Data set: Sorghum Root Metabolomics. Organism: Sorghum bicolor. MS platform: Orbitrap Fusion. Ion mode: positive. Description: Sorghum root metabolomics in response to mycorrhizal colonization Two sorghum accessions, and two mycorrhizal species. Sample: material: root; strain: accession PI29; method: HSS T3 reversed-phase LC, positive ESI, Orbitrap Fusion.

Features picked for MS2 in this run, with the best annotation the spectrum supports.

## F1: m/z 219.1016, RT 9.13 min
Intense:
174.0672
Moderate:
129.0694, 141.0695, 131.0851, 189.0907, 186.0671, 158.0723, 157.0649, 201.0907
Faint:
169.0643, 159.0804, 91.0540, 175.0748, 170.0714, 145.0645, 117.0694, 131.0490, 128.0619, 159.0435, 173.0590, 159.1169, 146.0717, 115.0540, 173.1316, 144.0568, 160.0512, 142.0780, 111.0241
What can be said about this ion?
The ion is C13H15O3+. May be an in-source fragment.
Annotated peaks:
- m/z 91.0540 C7H7+
- m/z 115.0540 C9H7+
- m/z 117.0694 C9H9+
- m/z 129.0694 C10H9+ (loss of C3H6O3)
- m/z 131.0490 C9H7O+ (loss of C4H8O2)
- m/z 131.0851 C10H11+ (loss of C3H4O3)
- m/z 141.0695 C11H9+ (loss of C2H6O3)
- m/z 145.0645 C10H9O+ (loss of C3H6O2)
- m/z 157.0649 C11H9O+ (loss of C2H6O2)
- m/z 158.0723 C11H10O+•
- m/z 159.0435 C10H7O2+ (loss of C3H8O)
- m/z 159.0804 C11H11O+ (loss of C2H4O2)
- m/z 169.0643 C12H9O+ (loss of CH6O2)
- m/z 170.0714 C12H10O+•
- m/z 173.0590 C11H9O2+ (loss of C2H6O)
- m/z 174.0672 C11H10O2+•
- m/z 175.0748 C11H11O2+ (loss of C2H4O)
- m/z 186.0671 C12H10O2+•
- m/z 189.0907 C12H13O2+ (loss of CH2O)
- m/z 201.0907 C13H13O2+ (loss of H2O)

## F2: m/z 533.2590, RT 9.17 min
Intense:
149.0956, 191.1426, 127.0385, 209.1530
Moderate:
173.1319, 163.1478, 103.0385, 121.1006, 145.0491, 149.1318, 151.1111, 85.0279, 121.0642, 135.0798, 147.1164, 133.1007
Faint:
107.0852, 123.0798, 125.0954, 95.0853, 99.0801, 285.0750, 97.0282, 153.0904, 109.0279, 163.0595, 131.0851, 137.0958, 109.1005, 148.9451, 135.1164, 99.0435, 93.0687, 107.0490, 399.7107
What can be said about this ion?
Ion C25H41O12+, likely [M+H]+ of C25H40O12; structure open.
Annotated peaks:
- m/z 85.0279 C4H5O2+
- m/z 93.0687 C7H9+
- m/z 95.0853 C7H11+
- m/z 97.0282 C5H5O2+
- m/z 99.0435 C5H7O2+
- m/z 99.0801 C6H11O+
- m/z 103.0385 C4H7O3+
- m/z 107.0490 C7H7O+
- m/z 107.0852 C8H11+
- m/z 109.0279 C6H5O2+
- m/z 109.1005 C8H13+
- m/z 121.0642 C8H9O+
- m/z 121.1006 C9H13+
- m/z 123.0798 C8H11O+
- m/z 125.0954 C8H13O+
- m/z 127.0385 C6H7O3+
- m/z 131.0851 C10H11+
- m/z 133.1007 C10H13+
- m/z 135.0798 C9H11O+
- m/z 135.1164 C10H15+
- m/z 137.0958 C9H13O+
- m/z 145.0491 C6H9O4+
- m/z 147.1164 C11H15+
- m/z 149.0956 C10H13O+
- m/z 149.1318 C11H17+
- m/z 151.1111 C10H15O+
- m/z 153.0904 C9H13O2+
- m/z 163.0595 C6H11O5+
- m/z 163.1478 C12H19+
- m/z 173.1319 C13H17+
- m/z 191.1426 C13H19O+
- m/z 209.1530 C13H21O2+
- m/z 285.0750 C16H13O5+

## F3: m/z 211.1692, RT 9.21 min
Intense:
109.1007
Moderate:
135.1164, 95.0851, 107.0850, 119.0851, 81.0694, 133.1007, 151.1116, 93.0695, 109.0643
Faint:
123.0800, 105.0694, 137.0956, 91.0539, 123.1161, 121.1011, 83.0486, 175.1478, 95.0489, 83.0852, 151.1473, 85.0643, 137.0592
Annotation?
The ion is C13H23O2+.
Annotated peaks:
- m/z 81.0694 C6H9+
- m/z 83.0486 C5H7O+
- m/z 83.0852 C6H11+
- m/z 85.0643 C5H9O+
- m/z 91.0539 C7H7+
- m/z 93.0695 C7H9+
- m/z 95.0489 C6H7O+
- m/z 95.0851 C7H11+
- m/z 105.0694 C8H9+
- m/z 107.0850 C8H11+
- m/z 109.0643 C7H9O+
- m/z 109.1007 C8H13+
- m/z 121.1011 C9H13+ (loss of C4H10O2)
- m/z 123.0800 C8H11O+ (loss of C5H12O)
- m/z 123.1161 C9H15+ (loss of C4H8O2)
- m/z 133.1007 C10H13+ (loss of C3H10O2)
- m/z 135.1164 C10H15+ (loss of C3H8O2)
- m/z 137.0956 C9H13O+ (loss of C4H10O)
- m/z 151.1116 C10H15O+ (loss of C3H8O)
- m/z 151.1473 C11H19+ (loss of C2H4O2)
- m/z 175.1478 C13H19+ (loss of 2 H2O)

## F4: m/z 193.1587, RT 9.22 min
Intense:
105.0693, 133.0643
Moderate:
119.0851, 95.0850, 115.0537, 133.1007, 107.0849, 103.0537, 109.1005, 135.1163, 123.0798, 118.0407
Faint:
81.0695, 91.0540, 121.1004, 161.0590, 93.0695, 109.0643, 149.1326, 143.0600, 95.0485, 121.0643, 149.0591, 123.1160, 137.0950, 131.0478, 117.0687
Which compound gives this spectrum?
The ion is C13H21O+.
Possible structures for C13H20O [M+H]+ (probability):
- Ionone, CC(=O)C=CC1C(C)=CCCC1(C)C 6%
- 7-methyl-4-propan-2-yl-1,3,3a,4,5,7a-hexahydroinden-2-one, CC1=CCC(C(C)C)C2CC(=O)CC12 4%
- 3-methyl-3a-propan-2-yl-4,6,7,7a-tetrahydro-1H-inden-5-one, CC1=CCC2CCC(=O)CC12C(C)C 4%
- 2,8-dimethyltricyclo[6.2.1.01,5]undecan-7-one, CC1CCC2CC(=O)C3(C)CCC12C3 3%
- not listed 83%
Annotated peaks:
- m/z 81.0695 C6H9+
- m/z 91.0540 C7H7+
- m/z 93.0695 C7H9+
- m/z 95.0485 C6H7O+ (loss of C7H14)
- m/z 95.0850 C7H11+ (loss of C6H10O)
- m/z 103.0537 C8H7+ (loss of C5H14O)
- m/z 105.0693 C8H9+ (loss of C5H12O)
- m/z 107.0849 C8H11+ (loss of C5H10O)
- m/z 109.0643 C7H9O+ (loss of C6H12)
- m/z 109.1005 C8H13+ (loss of C5H8O)
- m/z 119.0851 C9H11+ (loss of C4H10O)
- m/z 121.0643 C8H9O+ (loss of C5H12)
- m/z 121.1004 C9H13+ (loss of C4H8O)
- m/z 123.0798 C8H11O+ (loss of C5H10)
- m/z 123.1160 C9H15+ (loss of C4H6O)
- m/z 133.1007 C10H13+ (loss of C3H8O)
- m/z 135.1163 C10H15+ (loss of C3H6O)
- m/z 137.0950 C9H13O+ (loss of C4H8)
- m/z 149.1326 C11H17+ (loss of C2H4O)

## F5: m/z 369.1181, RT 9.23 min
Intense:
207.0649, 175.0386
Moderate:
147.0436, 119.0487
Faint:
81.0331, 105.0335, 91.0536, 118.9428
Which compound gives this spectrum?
The ion is C17H21O9+. Likely class: Cinnamic acids and derivatives.
Annotated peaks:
- m/z 81.0331 C5H5O+
- m/z 91.0536 C7H7+
- m/z 105.0335 C7H5O+
- m/z 119.0487 C8H7O+
- m/z 147.0436 C9H7O2+
- m/z 175.0386 C10H7O3+
- m/z 207.0649 C11H11O4+

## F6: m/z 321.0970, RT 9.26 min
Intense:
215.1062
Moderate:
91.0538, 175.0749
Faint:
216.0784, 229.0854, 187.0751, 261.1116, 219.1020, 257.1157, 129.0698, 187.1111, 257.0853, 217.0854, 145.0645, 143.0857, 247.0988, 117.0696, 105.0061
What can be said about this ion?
Best ion formula, uncertain: C16H17O7+.
Annotated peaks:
- m/z 91.0538 C7H7+
- m/z 117.0696 C9H9+
- m/z 129.0698 C10H9+
- m/z 143.0857 C11H11+
- m/z 145.0645 C10H9O+
- m/z 175.0749 C11H11O2+
- m/z 187.0751 C12H11O2+
- m/z 187.1111 C13H15O+
- m/z 215.1062 C14H15O2+
- m/z 217.0854 C13H13O3+
- m/z 229.0854 C14H13O3+ (loss of C2H4O4)

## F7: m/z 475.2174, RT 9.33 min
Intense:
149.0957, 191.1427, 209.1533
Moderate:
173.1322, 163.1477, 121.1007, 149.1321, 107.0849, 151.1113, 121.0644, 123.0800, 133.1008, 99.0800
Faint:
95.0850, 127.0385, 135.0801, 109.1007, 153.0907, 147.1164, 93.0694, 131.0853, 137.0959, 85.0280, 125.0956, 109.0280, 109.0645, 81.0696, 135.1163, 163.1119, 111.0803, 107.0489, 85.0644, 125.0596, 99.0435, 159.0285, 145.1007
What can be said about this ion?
Ion C22H35O11+, likely [M+H]+ of C22H34O11; structure open.
Annotated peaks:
- m/z 81.0696 C6H9+
- m/z 85.0280 C4H5O2+
- m/z 85.0644 C5H9O+
- m/z 93.0694 C7H9+
- m/z 95.0850 C7H11+
- m/z 99.0435 C5H7O2+
- m/z 99.0800 C6H11O+
- m/z 107.0489 C7H7O+
- m/z 107.0849 C8H11+
- m/z 109.0280 C6H5O2+
- m/z 109.0645 C7H9O+
- m/z 109.1007 C8H13+
- m/z 111.0803 C7H11O+
- m/z 121.0644 C8H9O+
- m/z 121.1007 C9H13+
- m/z 123.0800 C8H11O+
- m/z 125.0596 C7H9O2+
- m/z 125.0956 C8H13O+
- m/z 127.0385 C6H7O3+
- m/z 131.0853 C10H11+
- m/z 133.1008 C10H13+
- m/z 135.0801 C9H11O+
- m/z 135.1163 C10H15+
- m/z 137.0959 C9H13O+
- m/z 147.1164 C11H15+
- m/z 149.0957 C10H13O+
- m/z 149.1321 C11H17+
- m/z 151.1113 C10H15O+
- m/z 153.0907 C9H13O2+
- m/z 159.0285 C6H7O5+
- m/z 163.1119 C11H15O+
- m/z 163.1477 C12H19+
- m/z 173.1322 C13H17+
- m/z 191.1427 C13H19O+
- m/z 209.1533 C13H21O2+

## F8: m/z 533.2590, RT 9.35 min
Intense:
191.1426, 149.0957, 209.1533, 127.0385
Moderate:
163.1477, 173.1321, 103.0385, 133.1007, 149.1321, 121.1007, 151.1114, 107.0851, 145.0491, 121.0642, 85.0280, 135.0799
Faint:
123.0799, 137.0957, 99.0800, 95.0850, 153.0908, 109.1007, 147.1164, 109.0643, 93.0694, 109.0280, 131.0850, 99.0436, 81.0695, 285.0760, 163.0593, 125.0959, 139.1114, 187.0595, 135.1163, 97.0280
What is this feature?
Ion C25H41O12+, likely [M+H]+ of C25H40O12; structure open.
Annotated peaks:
- m/z 81.0695 C6H9+
- m/z 85.0280 C4H5O2+
- m/z 93.0694 C7H9+
- m/z 95.0850 C7H11+
- m/z 97.0280 C5H5O2+
- m/z 99.0436 C5H7O2+
- m/z 99.0800 C6H11O+
- m/z 103.0385 C4H7O3+
- m/z 107.0851 C8H11+
- m/z 109.0280 C6H5O2+
- m/z 109.0643 C7H9O+
- m/z 109.1007 C8H13+
- m/z 121.0642 C8H9O+
- m/z 121.1007 C9H13+
- m/z 123.0799 C8H11O+
- m/z 125.0959 C8H13O+
- m/z 127.0385 C6H7O3+
- m/z 131.0850 C10H11+
- m/z 133.1007 C10H13+
- m/z 135.0799 C9H11O+
- m/z 135.1163 C10H15+
- m/z 137.0957 C9H13O+
- m/z 139.1114 C9H15O+
- m/z 145.0491 C6H9O4+
- m/z 147.1164 C11H15+
- m/z 149.0957 C10H13O+
- m/z 149.1321 C11H17+
- m/z 151.1114 C10H15O+
- m/z 153.0908 C9H13O2+
- m/z 163.0593 C6H11O5+
- m/z 163.1477 C12H19+
- m/z 173.1321 C13H17+
- m/z 187.0595 C8H11O5+
- m/z 191.1426 C13H19O+
- m/z 209.1533 C13H21O2+

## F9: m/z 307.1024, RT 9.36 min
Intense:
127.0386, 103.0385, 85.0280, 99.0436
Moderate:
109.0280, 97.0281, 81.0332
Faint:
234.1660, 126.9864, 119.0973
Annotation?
The ion is C12H19O9+.
Annotated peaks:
- m/z 81.0332 C5H5O+
- m/z 85.0280 C4H5O2+
- m/z 97.0281 C5H5O2+
- m/z 99.0436 C5H7O2+
- m/z 103.0385 C4H7O3+
- m/z 109.0280 C6H5O2+
- m/z 126.9864 CH3O7+
- m/z 127.0386 C6H7O3+

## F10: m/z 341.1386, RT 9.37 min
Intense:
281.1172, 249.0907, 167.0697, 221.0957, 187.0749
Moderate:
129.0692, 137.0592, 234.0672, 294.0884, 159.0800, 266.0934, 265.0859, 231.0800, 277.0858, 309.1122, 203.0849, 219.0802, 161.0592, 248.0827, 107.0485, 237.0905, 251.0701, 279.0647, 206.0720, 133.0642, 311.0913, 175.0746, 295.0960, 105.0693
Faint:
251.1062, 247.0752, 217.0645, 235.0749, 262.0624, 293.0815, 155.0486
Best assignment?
The ion is C20H21O5+.
Possible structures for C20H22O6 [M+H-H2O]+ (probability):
- COc1cc(C2COc3c(OC)cc(C=CCO)cc32)cc(OC)c1O 13%
- not listed 87%
Annotated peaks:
- m/z 105.0693 C8H9+
- m/z 107.0485 C7H7O+
- m/z 129.0692 C10H9+
- m/z 133.0642 C9H9O+
- m/z 137.0592 C8H9O2+
- m/z 155.0486 C11H7O+
- m/z 159.0800 C11H11O+
- m/z 161.0592 C10H9O2+
- m/z 167.0697 C9H11O3+
- m/z 175.0746 C11H11O2+
- m/z 187.0749 C12H11O2+
- m/z 203.0849 C16H11+
- m/z 206.0720 C15H10O+•
- m/z 219.0802 C16H11O+
- m/z 221.0957 C16H13O+
- m/z 231.0800 C17H11O+
- m/z 234.0672 C16H10O2+•
- m/z 235.0749 C16H11O2+
- m/z 237.0905 C16H13O2+
- m/z 247.0752 C17H11O2+ (loss of C3H10O3)
- m/z 248.0827 C17H12O2+•
- m/z 249.0907 C17H13O2+ (loss of C3H8O3)
- m/z 251.0701 C16H11O3+ (loss of C4H10O2)
- m/z 251.1062 C17H15O2+ (loss of C3H6O3)
- m/z 262.0624 C17H10O3+•
- m/z 265.0859 C17H13O3+ (loss of C3H8O2)
- m/z 266.0934 C17H14O3+•
- m/z 277.0858 C18H13O3+ (loss of C2H8O2)
- m/z 279.0647 C17H11O4+ (loss of C3H10O)
- m/z 281.1172 C18H17O3+ (loss of C2H4O2)
- m/z 294.0884 C18H14O4+•
- m/z 295.0960 C18H15O4+ (loss of C2H6O)
- m/z 311.0913 C18H15O5+ (loss of C2H6)

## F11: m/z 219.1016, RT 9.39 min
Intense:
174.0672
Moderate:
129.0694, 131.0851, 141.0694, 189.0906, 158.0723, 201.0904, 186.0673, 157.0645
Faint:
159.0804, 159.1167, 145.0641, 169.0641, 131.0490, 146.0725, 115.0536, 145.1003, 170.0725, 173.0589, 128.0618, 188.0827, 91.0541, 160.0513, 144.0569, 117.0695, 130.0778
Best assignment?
The ion is C13H15O3+.
Annotated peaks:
- m/z 91.0541 C7H7+
- m/z 115.0536 C9H7+
- m/z 117.0695 C9H9+
- m/z 129.0694 C10H9+ (loss of C3H6O3)
- m/z 131.0490 C9H7O+ (loss of C4H8O2)
- m/z 131.0851 C10H11+ (loss of C3H4O3)
- m/z 141.0694 C11H9+ (loss of C2H6O3)
- m/z 145.0641 C10H9O+ (loss of C3H6O2)
- m/z 145.1003 C11H13+ (loss of C2H2O3)
- m/z 157.0645 C11H9O+ (loss of C2H6O2)
- m/z 158.0723 C11H10O+•
- m/z 159.0804 C11H11O+ (loss of C2H4O2)
- m/z 169.0641 C12H9O+ (loss of CH6O2)
- m/z 173.0589 C11H9O2+ (loss of C2H6O)
- m/z 174.0672 C11H10O2+•
- m/z 186.0673 C12H10O2+•
- m/z 189.0906 C12H13O2+ (loss of CH2O)
- m/z 201.0904 C13H13O2+ (loss of H2O)

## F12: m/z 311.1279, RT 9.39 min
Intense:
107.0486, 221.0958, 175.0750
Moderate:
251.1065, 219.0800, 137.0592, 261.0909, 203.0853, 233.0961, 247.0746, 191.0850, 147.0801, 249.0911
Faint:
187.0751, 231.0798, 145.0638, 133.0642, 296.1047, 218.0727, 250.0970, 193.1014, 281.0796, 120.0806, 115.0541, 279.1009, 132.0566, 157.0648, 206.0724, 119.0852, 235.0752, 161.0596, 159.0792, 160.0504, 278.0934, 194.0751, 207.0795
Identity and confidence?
The ion is C19H19O4+.
Annotated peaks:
- m/z 107.0486 C7H7O+
- m/z 115.0541 C9H7+
- m/z 119.0852 C9H11+
- m/z 133.0642 C9H9O+
- m/z 137.0592 C8H9O2+
- m/z 145.0638 C10H9O+
- m/z 147.0801 C10H11O+
- m/z 157.0648 C11H9O+
- m/z 159.0792 C11H11O+
- m/z 161.0596 C10H9O2+
- m/z 175.0750 C11H11O2+
- m/z 187.0751 C12H11O2+
- m/z 191.0850 C15H11+
- m/z 193.1014 C15H13+
- m/z 203.0853 C16H11+
- m/z 207.0795 C15H11O+
- m/z 219.0800 C16H11O+ (loss of C3H8O3)
- m/z 221.0958 C16H13O+ (loss of C3H6O3)
- m/z 231.0798 C17H11O+ (loss of C2H8O3)
- m/z 233.0961 C17H13O+ (loss of C2H6O3)
- m/z 235.0752 C16H11O2+ (loss of C3H8O2)
- m/z 247.0746 C17H11O2+ (loss of C2H8O2)
- m/z 249.0911 C17H13O2+ (loss of C2H6O2)
- m/z 251.1065 C17H15O2+ (loss of C2H4O2)
- m/z 261.0909 C18H13O2+ (loss of CH6O2)
- m/z 279.1009 C18H15O3+ (loss of CH4O)
- m/z 281.0796 C17H13O4+ (loss of C2H6)

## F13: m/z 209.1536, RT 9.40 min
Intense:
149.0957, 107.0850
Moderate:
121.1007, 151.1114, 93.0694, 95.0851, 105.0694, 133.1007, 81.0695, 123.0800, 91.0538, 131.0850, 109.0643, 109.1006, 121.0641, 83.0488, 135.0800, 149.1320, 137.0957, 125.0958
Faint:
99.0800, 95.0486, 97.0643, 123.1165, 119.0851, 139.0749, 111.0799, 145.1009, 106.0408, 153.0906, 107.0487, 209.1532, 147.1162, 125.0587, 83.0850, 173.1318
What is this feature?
The ion is C13H21O2+. May be an in-source fragment.
Annotated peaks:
- m/z 81.0695 C6H9+
- m/z 83.0488 C5H7O+
- m/z 83.0850 C6H11+
- m/z 91.0538 C7H7+
- m/z 93.0694 C7H9+
- m/z 95.0486 C6H7O+
- m/z 95.0851 C7H11+
- m/z 97.0643 C6H9O+
- m/z 99.0800 C6H11O+
- m/z 105.0694 C8H9+
- m/z 106.0408 C7H6O+•
- m/z 107.0487 C7H7O+
- m/z 107.0850 C8H11+
- m/z 109.0643 C7H9O+
- m/z 109.1006 C8H13+
- m/z 111.0799 C7H11O+ (loss of C6H10O)
- m/z 119.0851 C9H11+ (loss of C4H10O2)
- m/z 121.0641 C8H9O+ (loss of C5H12O)
- m/z 121.1007 C9H13+ (loss of C4H8O2)
- m/z 123.0800 C8H11O+ (loss of C5H10O)
- m/z 123.1165 C9H15+ (loss of C4H6O2)
- m/z 125.0587 C7H9O2+ (loss of C6H12)
- m/z 125.0958 C8H13O+ (loss of C5H8O)
- m/z 131.0850 C10H11+ (loss of C3H10O2)
- m/z 133.1007 C10H13+ (loss of C3H8O2)
- m/z 135.0800 C9H11O+ (loss of C4H10O)
- m/z 137.0957 C9H13O+ (loss of C4H8O)
- m/z 139.0749 C8H11O2+ (loss of C5H10)
- m/z 145.1009 C11H13+ (loss of C2H8O2)
- m/z 147.1162 C11H15+ (loss of C2H6O2)
- m/z 149.0957 C10H13O+ (loss of C3H8O)
- m/z 149.1320 C11H17+ (loss of C2H4O2)
- m/z 151.1114 C10H15O+ (loss of C3H6O)
- m/z 153.0906 C9H13O2+ (loss of C4H8)
- m/z 173.1318 C13H17+ (loss of 2 H2O)
- m/z 209.1532 precursor

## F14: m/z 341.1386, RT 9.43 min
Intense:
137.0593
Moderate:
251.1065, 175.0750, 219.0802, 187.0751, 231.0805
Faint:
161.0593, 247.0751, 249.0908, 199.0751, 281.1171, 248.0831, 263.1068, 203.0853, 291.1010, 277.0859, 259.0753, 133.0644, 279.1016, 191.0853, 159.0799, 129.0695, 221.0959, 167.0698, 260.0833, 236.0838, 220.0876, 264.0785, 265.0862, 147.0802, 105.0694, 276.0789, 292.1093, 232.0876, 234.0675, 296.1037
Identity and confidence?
The ion is C20H21O5+.
Annotated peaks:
- m/z 105.0694 C8H9+
- m/z 129.0695 C10H9+
- m/z 133.0644 C9H9O+
- m/z 137.0593 C8H9O2+
- m/z 147.0802 C10H11O+
- m/z 159.0799 C11H11O+
- m/z 161.0593 C10H9O2+
- m/z 167.0698 C9H11O3+
- m/z 175.0750 C11H11O2+
- m/z 187.0751 C12H11O2+
- m/z 191.0853 C15H11+
- m/z 199.0751 C13H11O2+
- m/z 203.0853 C16H11+
- m/z 219.0802 C16H11O+
- m/z 221.0959 C16H13O+
- m/z 231.0805 C17H11O+
- m/z 247.0751 C17H11O2+ (loss of C3H10O3)
- m/z 248.0831 C17H12O2+•
- m/z 249.0908 C17H13O2+ (loss of C3H8O3)
- m/z 251.1065 C17H15O2+ (loss of C3H6O3)
- m/z 259.0753 C18H11O2+ (loss of C2H10O3)
- m/z 277.0859 C18H13O3+ (loss of C2H8O2)
- m/z 279.1016 C18H15O3+ (loss of C2H6O2)
- m/z 281.1171 C18H17O3+ (loss of C2H4O2)
- m/z 291.1010 C19H15O3+ (loss of CH6O2)

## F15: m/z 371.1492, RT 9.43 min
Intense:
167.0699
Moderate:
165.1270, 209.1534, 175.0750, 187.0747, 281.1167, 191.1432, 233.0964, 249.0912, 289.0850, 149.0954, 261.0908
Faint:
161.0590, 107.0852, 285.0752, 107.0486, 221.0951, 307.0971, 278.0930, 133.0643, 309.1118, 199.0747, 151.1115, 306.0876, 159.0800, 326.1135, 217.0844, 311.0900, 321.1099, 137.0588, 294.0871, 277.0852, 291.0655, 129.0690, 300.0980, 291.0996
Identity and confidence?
The ion is C21H23O6+.
Possible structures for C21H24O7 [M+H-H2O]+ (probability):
- Simulanol, COc1cc(C2Oc3c(OC)cc(C=CCO)cc3C2CO)cc(OC)c1O 16%
- not listed 84%
Annotated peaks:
- m/z 107.0486 C7H7O+
- m/z 107.0852 C8H11+
- m/z 129.0690 C10H9+
- m/z 133.0643 C9H9O+
- m/z 137.0588 C8H9O2+
- m/z 149.0954 C10H13O+
- m/z 151.1115 C10H15O+
- m/z 159.0800 C11H11O+
- m/z 161.0590 C10H9O2+
- m/z 165.1270 C11H17O+
- m/z 167.0699 C9H11O3+
- m/z 175.0750 C11H11O2+
- m/z 187.0747 C12H11O2+
- m/z 191.1432 C13H19O+
- m/z 199.0747 C13H11O2+
- m/z 217.0844 C13H13O3+
- m/z 221.0951 C16H13O+
- m/z 261.0908 C18H13O2+
- m/z 277.0852 C18H13O3+ (loss of C3H10O3)
- m/z 278.0930 C18H14O3+•
- m/z 281.1167 C18H17O3+ (loss of C3H6O3)
- m/z 285.0752 C16H13O5+ (loss of C5H10O)
- m/z 289.0850 C19H13O3+ (loss of C2H10O3)
- m/z 291.0996 C19H15O3+ (loss of C2H8O3)
- m/z 309.1118 C19H17O4+ (loss of C2H6O2)
- m/z 311.0900 C18H15O5+ (loss of C3H8O)

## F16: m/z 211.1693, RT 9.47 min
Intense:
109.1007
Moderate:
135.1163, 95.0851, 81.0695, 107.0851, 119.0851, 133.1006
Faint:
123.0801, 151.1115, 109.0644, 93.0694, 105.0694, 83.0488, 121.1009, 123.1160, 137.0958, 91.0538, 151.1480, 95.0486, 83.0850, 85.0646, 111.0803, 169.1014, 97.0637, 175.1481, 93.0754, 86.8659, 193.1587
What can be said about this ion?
The ion is C13H23O2+.
Annotated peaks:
- m/z 81.0695 C6H9+
- m/z 83.0488 C5H7O+
- m/z 83.0850 C6H11+
- m/z 85.0646 C5H9O+
- m/z 91.0538 C7H7+
- m/z 93.0694 C7H9+
- m/z 95.0486 C6H7O+
- m/z 95.0851 C7H11+
- m/z 105.0694 C8H9+
- m/z 107.0851 C8H11+
- m/z 109.0644 C7H9O+
- m/z 109.1007 C8H13+
- m/z 111.0803 C7H11O+
- m/z 121.1009 C9H13+ (loss of C4H10O2)
- m/z 123.0801 C8H11O+ (loss of C5H12O)
- m/z 123.1160 C9H15+ (loss of C4H8O2)
- m/z 133.1006 C10H13+ (loss of C3H10O2)
- m/z 135.1163 C10H15+ (loss of C3H8O2)
- m/z 137.0958 C9H13O+ (loss of C4H10O)
- m/z 151.1115 C10H15O+ (loss of C3H8O)
- m/z 151.1480 C11H19+ (loss of C2H4O2)

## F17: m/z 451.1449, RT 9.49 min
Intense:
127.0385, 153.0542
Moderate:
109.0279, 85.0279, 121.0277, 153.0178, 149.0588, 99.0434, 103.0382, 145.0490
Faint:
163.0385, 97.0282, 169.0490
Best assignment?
The ion is C18H27O13+.
Annotated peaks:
- m/z 85.0279 C4H5O2+
- m/z 97.0282 C5H5O2+
- m/z 99.0434 C5H7O2+
- m/z 103.0382 C4H7O3+
- m/z 109.0279 C6H5O2+
- m/z 121.0277 C7H5O2+
- m/z 127.0385 C6H7O3+
- m/z 145.0490 C6H9O4+
- m/z 149.0588 C9H9O2+
- m/z 153.0178 C7H5O4+
- m/z 153.0542 C8H9O3+
- m/z 163.0385 C9H7O3+
- m/z 169.0490 C8H9O4+

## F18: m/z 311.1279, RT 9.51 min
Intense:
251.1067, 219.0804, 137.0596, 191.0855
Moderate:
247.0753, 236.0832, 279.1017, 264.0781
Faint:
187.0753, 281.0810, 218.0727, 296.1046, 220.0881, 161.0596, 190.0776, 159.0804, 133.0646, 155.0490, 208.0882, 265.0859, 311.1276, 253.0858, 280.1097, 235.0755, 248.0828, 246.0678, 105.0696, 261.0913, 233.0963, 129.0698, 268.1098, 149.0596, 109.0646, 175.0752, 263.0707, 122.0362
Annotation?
The ion is C19H19O4+.
Annotated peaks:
- m/z 105.0696 C8H9+
- m/z 133.0646 C9H9O+
- m/z 137.0596 C8H9O2+
- m/z 155.0490 C11H7O+
- m/z 159.0804 C11H11O+
- m/z 161.0596 C10H9O2+
- m/z 187.0753 C12H11O2+
- m/z 191.0855 C15H11+
- m/z 218.0727 C16H10O+•
- m/z 219.0804 C16H11O+ (loss of C3H8O3)
- m/z 235.0755 C16H11O2+ (loss of C3H8O2)
- m/z 236.0832 C16H12O2+•
- m/z 247.0753 C17H11O2+ (loss of C2H8O2)
- m/z 251.1067 C17H15O2+ (loss of C2H4O2)
- m/z 253.0858 C16H13O3+ (loss of C3H6O)
- m/z 264.0781 C17H12O3+•
- m/z 265.0859 C17H13O3+ (loss of C2H6O)
- m/z 311.1276 precursor
